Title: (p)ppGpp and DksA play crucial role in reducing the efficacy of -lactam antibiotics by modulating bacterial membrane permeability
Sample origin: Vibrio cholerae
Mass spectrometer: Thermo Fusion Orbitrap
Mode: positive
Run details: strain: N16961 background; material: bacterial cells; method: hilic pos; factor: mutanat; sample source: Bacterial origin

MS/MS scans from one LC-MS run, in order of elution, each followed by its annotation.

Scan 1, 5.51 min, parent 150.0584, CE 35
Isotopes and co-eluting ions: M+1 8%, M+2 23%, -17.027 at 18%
strong (>30%): 56.0498 [C3H6N+ (C2H6O2S lost)] 61.0110 [C2H5S+ (C3H7NO2 lost)] 104.0532 [C4H10NS+ (CH2O2 lost)]
medium (5-30%): 133.0321 [C5H9O2S+ (NH3 lost)] 70.0655 122.0603 74.0239 [C2H4NO2+ (C3H8S lost)] 87.0266 [C4H7S+ (CH5NO2 lost)] 102.0552 [C4H8NO2+ (CH4S lost)] 57.9722
-> Putatively Methionine (C5H11NO2S, [M+H]+): CSCCC(N)C(=O)O No standard was run, so an isomer is possible. (Organic acids and derivatives > Carboxylic acids and derivatives)

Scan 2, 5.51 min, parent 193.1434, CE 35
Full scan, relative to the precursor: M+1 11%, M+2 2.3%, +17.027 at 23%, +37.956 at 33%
strong (>30%): 59.0495 [C3H7O+]
weak (<5%): 130.8772 57.0337 [C3H5O+] 78.0194
-> The ion is C9H21O4+. (p = 0.98).
Possible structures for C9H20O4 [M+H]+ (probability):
  2-[2-(2-hydroxypropoxy)propoxy]propan-1-ol, CC(O)COC(C)COC(C)CO, p=0.30
  3-[3-(3-hydroxypropoxy)propoxy]propan-1-ol, OCCCOCCCOCCCO, p=0.10
  CC(CO)OCCCOCCCO (in silico), p=0.03
  not listed, p=0.57

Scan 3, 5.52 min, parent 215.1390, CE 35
strong (>30%): 84.0813 [C5H10N+] 70.0656 [C4H8N+]
medium (5-30%): 72.0813 [C4H10N+] 112.1127 [C7H14N+] 129.1390 [C7H17N2+ (C3H2O3 lost)] 127.1234 [C7H15N2+ (C3H4O3 lost)] 215.1395 [C10H19N2O3+ precursor] 58.0654 [C3H8N+]
weak (<5%): 98.0967 [C6H12N+] 114.8937 110.0967 141.1392 116.0713 94.0930 185.9506 102.9151 102.0167 83.8960
-> Ion C10H19N2O3+, likely [M+H]+ of C10H18N2O3; structure open. (p = 0.92)

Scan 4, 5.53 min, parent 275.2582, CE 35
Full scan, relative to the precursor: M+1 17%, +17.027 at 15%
strong (>30%): 59.0495 [C3H7O+] 71.0860 [C5H11+] 85.1016 [C6H13+] 57.0702 [C4H9+]
medium (5-30%): 117.0912 [C6H13O2+]
weak (<5%): 69.0702 [C5H9+] 135.1018 138.0553 83.0857 117.9038 116.1267
-> Ion C16H35O3+, likely [M+H]+ of C16H34O3; structure open. (p = 0.99).
Possible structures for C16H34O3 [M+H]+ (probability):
  1-(1-decoxypropan-2-yloxy)propan-2-ol, CCCCCCCCCCOCC(C)OCC(C)O, p=0.11
  CC(C)CCCC(C)CCOCC(C)OCC(C)O (in silico), p=0.08
  not listed, p=0.81

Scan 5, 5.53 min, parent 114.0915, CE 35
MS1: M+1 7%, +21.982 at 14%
strong (>30%): 114.0919 [C6H12NO+ precursor]
medium (5-30%): 79.0547 [C6H7+ (H2O + NH3 lost)] 69.0703 [C5H9+ (CH3NO lost)] 96.0813 [C6H10N+ (H2O lost)] 55.0546 [C4H7+ (C2H5NO lost)]
weak (<5%): 67.0546 [C5H7+ (CH5NO lost)] 55.0181 [C3H3O+ (C3H9N lost)] 97.0651 [C6H9O+ (NH3 lost)] 68.0497 [C4H6N+ (C2H6O lost)] 86.0966 [C5H12N+ (CO lost)] 72.0812 [C4H10N+ (C2H2O lost)] 95.0494 66.9128
-> The ion is C6H12NO+. (p = 1.00)

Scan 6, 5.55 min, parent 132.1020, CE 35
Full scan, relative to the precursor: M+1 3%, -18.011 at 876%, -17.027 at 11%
strong (>30%): 86.0969 [C5H12N+ (CH2O2 lost)]
medium (5-30%): 69.0701 [C5H9+ (CH5NO2 lost)] 118.9272 78.9142 124.9838 124.1240 123.9459
-> Ion C6H14NO2+, likely [M+H]+ of C6H13NO2; structure open. Likely class: Carboxylic acids and derivatives. (p = 0.95).
Possible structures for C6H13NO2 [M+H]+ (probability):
  Leucine, CC(C)CC(N)C(=O)O, p=0.37
  Isoleucine, CCC(C)C(N)C(=O)O, p=0.11
  Norleucine, CCCCC(N)C(=O)O, p=0.08
  not listed, p=0.44

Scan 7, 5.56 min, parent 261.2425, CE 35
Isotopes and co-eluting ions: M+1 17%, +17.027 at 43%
strong (>30%): 59.0495 [C3H7O+] 112.8962 103.0759 [C5H11O2+] 57.0702 [C4H9+]
medium (5-30%): 71.0860 [C5H11+] 85.1016 [C6H13+]
-> Ion C15H33O3+, likely [M+H]+ of C15H32O3; structure open. Likely class: Organooxygen compounds. (p = 0.97).
Possible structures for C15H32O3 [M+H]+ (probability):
  1-[2-(2-methoxyethoxy)ethoxy]decane, CCCCCCCCCCOCCOCCOC, p=0.45
  not listed, p=0.55

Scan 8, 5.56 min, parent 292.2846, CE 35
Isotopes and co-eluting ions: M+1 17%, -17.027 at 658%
strong (>30%): 59.0495 [C3H7O+] 85.1016 [C6H13+] 57.0702 [C4H9+] 71.0859 [C5H11+]
medium (5-30%): 117.0916 [C6H13O2+] 135.1020 [C6H15O3+]
weak (<5%): 57.0337 [C3H5O+] 69.0702 [C5H9+] 83.0858 99.1173 122.8640 136.8664 88.0496 275.2592 168.9101 239.8717 137.1092 133.9491
-> Ion C16H38NO3+, likely [M+NH4]+ of C16H34O3; structure open. (p = 0.95)

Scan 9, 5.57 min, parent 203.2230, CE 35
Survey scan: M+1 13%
strong (>30%): 112.1126 129.1392 [C7H17N2+ (C3H10N2 lost)] 84.0812 [C5H10N+]
medium (5-30%): 58.0656 [C3H8N+] 203.2235 [C10H27N4+ precursor] 72.0811 [C4H10N+]
weak (<5%): 58.0669 88.0282 59.9672 53.9273
-> Spermine, C10H26N4, [M+H]+, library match (level 2). SMILES NCCCNCCCCNCCCN Isomers are not excluded. Belongs to Organonitrogen compounds.

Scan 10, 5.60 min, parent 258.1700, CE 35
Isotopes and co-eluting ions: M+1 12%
strong (>30%): 58.0655 [C3H8N+] 258.1710 [C13H24NO4+ precursor]
medium (5-30%): 123.1173 [C9H15+] 81.0703 [C6H9+] 84.0811 [C5H10N+] 140.1434 [C9H18N+]
weak (<5%): 67.0544 95.0859 79.0518 66.9733 123.0587
-> The ion is C13H24NO4+. (p = 1.00)

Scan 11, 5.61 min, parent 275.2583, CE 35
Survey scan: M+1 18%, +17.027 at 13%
strong (>30%): 59.0495 [C3H7O+] 71.0860 [C5H11+] 85.1017 [C6H13+] 57.0703 [C4H9+]
medium (5-30%): 117.0912 [C6H13O2+] 69.0701 [C5H9+]
weak (<5%): 135.1017 99.1170 57.0338 200.2292 107.8982 83.0857 79.9358 85.0520 209.9767 166.0303
-> Ion C16H35O3+, likely [M+H]+ of C16H34O3; structure open. (p = 0.99).
Possible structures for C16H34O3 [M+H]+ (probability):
  1-(1-decoxypropan-2-yloxy)propan-2-ol, CCCCCCCCCCOCC(C)OCC(C)O, p=0.11
  CC(C)CCCC(C)CCOCC(C)OCC(C)O (in silico), p=0.08
  not listed, p=0.81

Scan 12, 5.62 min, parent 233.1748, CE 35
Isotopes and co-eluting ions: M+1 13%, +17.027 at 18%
strong (>30%): 57.0339 [C3H5O+]
medium (5-30%): 59.0496 [C3H7O+] 203.9256 107.0310 95.0174 140.0121 88.0985 81.0701 [C6H9+]
-> The ion is C12H25O4+. (p = 0.98).
Possible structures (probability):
  C=CCOCC(C)OCC(C)OCC(C)O as [M+H]+, p=0.05
  Tetrapropylene glycol, CC(O)COC(C)COC(C)COC(C)CO as [M+H-H2O]+, p=0.05
  not listed, p=0.90

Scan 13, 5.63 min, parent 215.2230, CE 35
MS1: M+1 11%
strong (>30%): 84.0813 [C5H10N+] 70.0656 [C4H8N+]
medium (5-30%): 112.1126 [C7H14N+] 129.1390 [C7H17N2+ (C4H10N2 lost)] 127.1234 215.2236 [C11H27N4+ precursor] 72.0811 [C4H10N+] 98.0968 [C6H12N+] 141.1391 [C8H17N2+ (C3H10N2 lost)] 58.0654 [C3H8N+]
weak (<5%): 110.0967 119.0233 171.9860 50.8994 87.9876
-> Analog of N1-acetylspermine (CC(=O)NCCCNCCCCNCCCN); mass difference -30.0106, -CH2O. So [M+H]+ of C11H26N4. The formula is firmer than the structure.

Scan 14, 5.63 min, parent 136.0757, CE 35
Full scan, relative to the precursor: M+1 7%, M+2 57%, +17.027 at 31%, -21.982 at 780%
strong (>30%): 91.0547 [C7H7+ (CH3NO lost)]
medium (5-30%): 136.0761 [C8H10NO+ precursor] 119.0357 130.0564 126.8802 90.0025 81.9867
-> The ion is C8H10NO+. May be an in-source fragment. (p = 0.99)

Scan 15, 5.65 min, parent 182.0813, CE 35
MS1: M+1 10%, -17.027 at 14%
strong (>30%): 136.0762 [C8H10NO+ (CH2O2 lost)] 91.0547 [C7H7+ (C2H5NO3 lost)] 123.0446 [C7H7O2+ (C2H5NO lost)] 119.0497 [C8H7O+ (CH5NO2 lost)] 165.0552 [C9H9O3+ (NH3 lost)] 95.0497 [C6H7O+ (C3H5NO2 lost)]
medium (5-30%): 147.0446 [C9H7O2+ (H2O + NH3 lost)] 98.9756
weak (<5%): 107.0498 [C7H7O+ (C2H5NO2 lost)] 56.9650 99.9791 182.0824 [C9H12NO3+ precursor] 109.0646 [C7H9O+ (C2H3NO2 lost)] 116.9862 77.0389 [C6H5+] 125.9109 65.0390 [C5H5+] 77.0629
-> Level 2: Tyrosine | C9H11NO3 | [M+H]+ | NC(Cc1ccc(O)cc1)C(=O)O. Class: Carboxylic acids and derivatives.

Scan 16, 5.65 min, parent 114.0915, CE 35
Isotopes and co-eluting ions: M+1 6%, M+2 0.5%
strong (>30%): 114.0918 [C6H12NO+ precursor]
medium (5-30%): 79.0546 [C6H7+ (H2O + NH3 lost)] 69.0703 [C5H9+ (CH3NO lost)] 96.0813 [C6H10N+ (H2O lost)]
weak (<5%): 55.0544 [C4H7+ (C2H5NO lost)] 68.0498 [C4H6N+ (C2H6O lost)] 97.0650 [C6H9O+ (NH3 lost)] 67.0544 [C5H7+ (CH5NO lost)] 55.0181 [C3H3O+ (C3H9N lost)]
-> The ion is C6H12NO+. (p = 1.00)

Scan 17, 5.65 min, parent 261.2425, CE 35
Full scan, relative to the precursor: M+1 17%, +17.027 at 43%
strong (>30%): 59.0495 [C3H7O+] 112.8962 57.0702 [C4H9+] 103.0759 [C5H11O2+]
medium (5-30%): 71.0859 [C5H11+] 85.1016 [C6H13+]
weak (<5%): 84.0447 62.9492 254.8551
-> Ion C15H33O3+, likely [M+H]+ of C15H32O3; structure open. Likely class: Organooxygen compounds. (p = 0.97).
Possible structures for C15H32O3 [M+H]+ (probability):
  1-[2-(2-methoxyethoxy)ethoxy]decane, CCCCCCCCCCOCCOCCOC, p=0.45
  not listed, p=0.55

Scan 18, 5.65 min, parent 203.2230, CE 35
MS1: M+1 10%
strong (>30%): 112.1126 129.1392 [C7H17N2+ (C3H10N2 lost)] 84.0812 [C5H10N+]
medium (5-30%): 58.0655 [C3H8N+] 72.0809 [C4H10N+] 203.2236 [C10H27N4+ precursor]
weak (<5%): 70.0654 [C4H8N+] 98.0971 195.0740 80.9226 101.0563 124.9802 177.7930
-> [M+H]+ of Spermine (C10H26N4); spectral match. NCCCNCCCCNCCCN. (Organic nitrogen compounds > Organonitrogen compounds)

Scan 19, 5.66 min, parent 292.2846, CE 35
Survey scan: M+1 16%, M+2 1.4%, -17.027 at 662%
strong (>30%): 59.0495 [C3H7O+] 71.0859 [C5H11+] 57.0702 [C4H9+] 85.1016 [C6H13+]
medium (5-30%): 117.0915 [C6H13O2+] 135.1019 [C6H15O3+]
weak (<5%): 69.0701 57.0337 94.9300 112.8963 220.9021 190.8915 99.1172 154.0303 181.0246
-> Ion C16H38NO3+, likely [M+NH4]+ of C16H34O3; structure open. (p = 0.95)

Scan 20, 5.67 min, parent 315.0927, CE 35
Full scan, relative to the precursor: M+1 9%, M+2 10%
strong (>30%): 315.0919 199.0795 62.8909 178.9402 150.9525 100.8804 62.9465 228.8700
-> Unknown.

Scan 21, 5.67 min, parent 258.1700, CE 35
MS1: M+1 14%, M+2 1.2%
strong (>30%): 58.0655 [C3H8N+] 258.1709 [C13H24NO4+ precursor]
medium (5-30%): 123.1174 [C9H15+] 81.0703 [C6H9+] 84.0810 [C5H10N+]
weak (<5%): 140.1437 [C9H18N+] 67.0545 157.1999 118.1124
-> The ion is C13H24NO4+. (p = 1.00)

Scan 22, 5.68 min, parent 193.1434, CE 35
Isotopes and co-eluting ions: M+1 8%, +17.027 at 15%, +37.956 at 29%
strong (>30%): 59.0495 [C3H7O+]
weak (<5%): 87.0293 100.0761 97.0535 163.0838
-> The ion is C9H21O4+. (p = 0.97)

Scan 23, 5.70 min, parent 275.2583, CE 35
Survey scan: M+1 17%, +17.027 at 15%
strong (>30%): 59.0495 [C3H7O+] 71.0860 [C5H11+] 85.1016 [C6H13+] 57.0702 [C4H9+]
medium (5-30%): 117.0913 [C6H13O2+]
weak (<5%): 69.0702 [C5H9+] 94.9296 159.1142 116.0789 250.3145 257.0947 143.8640 138.1719
-> Ion C16H35O3+, likely [M+H]+ of C16H34O3; structure open. (p = 0.99).
Possible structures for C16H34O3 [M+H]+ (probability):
  1-(1-decoxypropan-2-yloxy)propan-2-ol, CCCCCCCCCCOCC(C)OCC(C)O, p=0.11
  CC(C)CCCC(C)CCOCC(C)OCC(C)O (in silico), p=0.08
  not listed, p=0.81

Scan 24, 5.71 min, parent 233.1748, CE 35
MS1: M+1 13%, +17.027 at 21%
strong (>30%): 57.0339 [C3H5O+] 59.0495 [C3H7O+]
medium (5-30%): 81.0703 [C6H9+] 157.8189 143.0663 222.9513 97.0653 [C6H9O+]
-> The ion is C12H25O4+. (p = 0.98).
Possible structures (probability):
  C=CCOCC(C)OCC(C)OCC(C)O as [M+H]+, p=0.05
  Tetrapropylene glycol, CC(O)COC(C)COC(C)COC(C)CO as [M+H-H2O]+, p=0.05
  not listed, p=0.90

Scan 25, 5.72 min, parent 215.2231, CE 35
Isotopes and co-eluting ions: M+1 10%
strong (>30%): 84.0812 [C5H10N+]
medium (5-30%): 127.1233 [C7H15N2+ (C4H12N2 lost)] 112.1127 [C7H14N+] 129.1392 [C7H17N2+ (C4H10N2 lost)] 141.1392 [C8H17N2+ (C3H10N2 lost)] 215.2238 [C11H27N4+ precursor] 98.0968 [C6H12N+] 58.0654 [C3H8N+]
weak (<5%): 72.0811 86.0968 114.8935 70.0654 169.9086 198.1971 61.9819 110.0966 51.0490 68.8976
-> Ion C11H27N4+, likely [M+H]+ of C11H26N4; structure open. Likely class: Organonitrogen compounds. (p = 0.98).
Possible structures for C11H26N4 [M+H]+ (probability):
  C=NCCCNCCCCNCCCN, p=0.23
  1,4,8,12-tetrazacyclopentadecane, C1CNCCCNCCNCCCNC1, p=0.06
  1,4,7,11-tetrazacyclopentadecane, C1CCNCCNCCNCCCNC1, p=0.04
  not listed, p=0.67

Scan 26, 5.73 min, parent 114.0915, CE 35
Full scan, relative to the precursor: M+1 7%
strong (>30%): 114.0919 [C6H12NO+ precursor]
medium (5-30%): 79.0547 [C6H7+ (H2O + NH3 lost)] 69.0703 [C5H9+ (CH3NO lost)] 96.0812 [C6H10N+ (H2O lost)]
weak (<5%): 95.0495 97.0651 [C6H9O+ (NH3 lost)] 67.0546 [C5H7+ (CH5NO lost)] 55.0544 [C4H7+ (C2H5NO lost)] 72.0810 [C4H10N+ (C2H2O lost)] 68.0497 [C4H6N+ (C2H6O lost)] 71.0496 [C4H7O+ (C2H5N lost)] 71.0859 [C5H11+ (HNCO lost)] 70.0653 [C4H8N+ (C2H4O lost)] 54.9333 86.0967 [C5H12N+ (CO lost)] 68.0886
-> The ion is C6H12NO+. (p = 1.00)

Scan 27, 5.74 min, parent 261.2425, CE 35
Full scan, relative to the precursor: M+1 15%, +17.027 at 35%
strong (>30%): 59.0495 [C3H7O+] 112.8963 103.0759 [C5H11O2+] 57.0702 [C4H9+]
medium (5-30%): 71.0859 [C5H11+] 85.1016 [C6H13+] 84.0446 86.0968 197.1292
weak (<5%): 132.1026 87.0209 121.0864 209.1720 235.9686 91.9699 156.0031 70.0029 75.9457
-> Ion C15H33O3+, likely [M+H]+ of C15H32O3; structure open. Likely class: Organooxygen compounds. (p = 0.95).
Possible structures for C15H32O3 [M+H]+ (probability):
  1-[2-(2-methoxyethoxy)ethoxy]decane, CCCCCCCCCCOCCOCCOC, p=0.45
  not listed, p=0.55

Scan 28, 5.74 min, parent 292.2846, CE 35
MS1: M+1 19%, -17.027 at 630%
strong (>30%): 59.0495 [C3H7O+] 71.0860 [C5H11+] 57.0702 [C4H9+] 85.1017 [C6H13+]
medium (5-30%): 117.0916 [C6H13O2+] 135.1021 [C6H15O3+]
weak (<5%): 94.9298 83.0859 190.8915 99.1171 57.0338 69.0703 220.9019 55.0545 238.9130 172.9001 141.1635
-> Ion C16H38NO3+, likely [M+NH4]+ of C16H34O3; structure open. (p = 0.95)

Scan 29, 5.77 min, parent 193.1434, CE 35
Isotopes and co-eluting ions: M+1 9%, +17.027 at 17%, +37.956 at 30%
strong (>30%): 59.0495 [C3H7O+]
medium (5-30%): 57.0338 [C3H5O+]
weak (<5%): 72.9323 56.0341 65.0670 144.0579 65.8963
-> The ion is C9H21O4+. (p = 0.93).
Possible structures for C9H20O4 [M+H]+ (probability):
  2-[2-(2-hydroxypropoxy)propoxy]propan-1-ol, CC(O)COC(C)COC(C)CO, p=0.20
  CC(CO)OCCCOCCCO (in silico), p=0.04
  CCOCCC(OCC)OCCO (in silico), p=0.03
  not listed, p=0.73
